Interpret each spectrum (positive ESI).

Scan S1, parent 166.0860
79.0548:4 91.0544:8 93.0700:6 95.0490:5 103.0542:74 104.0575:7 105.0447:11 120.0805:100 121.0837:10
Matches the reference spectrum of Phenylalanine. Formula C9H11NO2, ion [M+H]+, structure NC(Cc1ccccc1)C(=O)O. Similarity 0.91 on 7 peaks. Observed at 0.8 min.
Assigned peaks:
  79.0548 C6H7+ from *c1ccccc1
  91.0544 C7H7+ benzyl/tropylium
  93.0700 C7H9+ from *Cc1ccccc1
  95.0490 C6H7O+ loss of C3H5NO
  103.0542 C8H7+ loss of CH5NO2
  120.0805 C8H10N+ phenylalanine immonium

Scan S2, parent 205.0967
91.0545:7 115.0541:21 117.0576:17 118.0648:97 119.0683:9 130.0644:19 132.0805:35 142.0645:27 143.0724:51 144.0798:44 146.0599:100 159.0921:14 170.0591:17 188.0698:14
Neutral formula C11H12N2O2 ([M+H]+); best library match Tryptophan, SMILES c1ccc2[nH]cc(CC(N)C(=O)O)c2c1. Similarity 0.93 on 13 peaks. Observed at 2.1 min.
Assigned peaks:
  91.0545 C7H7+
  115.0541 C9H7+ loss of C2H6N2O2
  117.0576 C8H7N+•
  118.0648 C8H8N+ from *c1c[nH]c2ccccc12
  130.0644 C9H8N+ indolylmethyl (quinolinium)
  132.0805 C9H10N+ from *Cc1c[nH]c2ccccc12
  142.0645 C10H8N+ loss of CH5NO2
  143.0724 C10H9N+•
  144.0798 C10H10N+ loss of CH3NO2
  146.0599 C9H8NO+ loss of C2H5NO
  159.0921 C10H11N2+ tryptophan immonium
  170.0591 C11H8NO+ loss of H2O + NH3
  188.0698 C11H10NO2+ loss of NH3

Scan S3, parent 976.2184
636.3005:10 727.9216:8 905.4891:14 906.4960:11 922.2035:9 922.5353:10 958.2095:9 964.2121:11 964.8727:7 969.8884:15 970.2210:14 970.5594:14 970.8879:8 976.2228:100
No confident match or formula. Observed at 3.8 min.

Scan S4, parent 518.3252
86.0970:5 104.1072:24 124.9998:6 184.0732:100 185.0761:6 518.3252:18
[M+H]+ of LPC 18:3, C26H48NO7P (rule-based lipid annotation). Double-bond position and branching are not determined. Observed at 6.2 min.
Assigned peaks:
  86.0970 C5H12N+
  104.1072 C5H14NO+
  124.9998 C2H6O4P+
  184.0732 C5H15NO4P+
  518.3252 precursor

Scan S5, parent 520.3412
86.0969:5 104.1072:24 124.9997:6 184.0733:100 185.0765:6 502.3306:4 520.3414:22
LPC 18:2, C26H50NO7P, [M+H]+; lysophosphatidylcholine by its class-specific fragments. Observed at 6.5 min.
Assigned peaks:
  86.0969 C5H12N+
  104.1072 C5H14NO+
  124.9997 C2H6O4P+
  184.0733 C5H15NO4P+
  502.3306 C26H49NO6P+ loss of H2O
  520.3414 precursor

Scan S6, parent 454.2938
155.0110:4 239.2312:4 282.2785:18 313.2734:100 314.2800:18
Level 3: LPE 16:0 | C21H44NO7P | [M+H]+. Observed at 6.7 min.
Assigned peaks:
  155.0110 C3H8O5P+
  282.2785 C18H36NO+
  313.2734 C19H37O3+

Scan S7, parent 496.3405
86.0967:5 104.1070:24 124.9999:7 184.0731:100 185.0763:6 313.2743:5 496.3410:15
LPC 16:0, C24H50NO7P, [M+H]+; lysophosphatidylcholine by its class-specific fragments. Observed at 6.7 min.
Assigned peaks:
  86.0967 C5H12N+
  104.1070 C5H14NO+
  124.9999 C2H6O4P+
  184.0731 C5H15NO4P+
  313.2743 C19H37O3+
  496.3410 precursor

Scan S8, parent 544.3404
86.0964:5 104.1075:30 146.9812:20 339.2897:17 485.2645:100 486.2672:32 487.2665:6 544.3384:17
C26H52NNaO7P+; most likely C26H52NO7P as [M+Na]+. No structure assigned. Observed at 6.9 min.
Assigned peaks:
  86.0964 C5H12N+
  104.1075 C5H14NO+
  146.9812 C2H5NaO4P+
  339.2897 C21H39O3+
  485.2645 C23H43NaO7P+ loss of C3H9N

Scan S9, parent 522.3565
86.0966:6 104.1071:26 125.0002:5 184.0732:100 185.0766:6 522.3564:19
Level 3: LPC 18:1 | C26H52NO7P | [M+H]+. Observed at 6.9 min.
Assigned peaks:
  86.0966 C5H12N+
  104.1071 C5H14NO+
  125.0002 C2H6O4P+
  184.0732 C5H15NO4P+
  522.3564 precursor

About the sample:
Source given for the study: food metagenome
MS platform: maXis
Study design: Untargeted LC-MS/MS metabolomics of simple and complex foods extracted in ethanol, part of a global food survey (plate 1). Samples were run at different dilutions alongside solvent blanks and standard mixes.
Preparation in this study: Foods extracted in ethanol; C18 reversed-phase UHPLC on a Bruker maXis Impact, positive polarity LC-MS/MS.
Run details: method: C18 RP-UHPLC, positive mode, maXis Impact; material: food; dose: 10x dilution; extract: ethanol
Study: FOOD Project - Plate 1
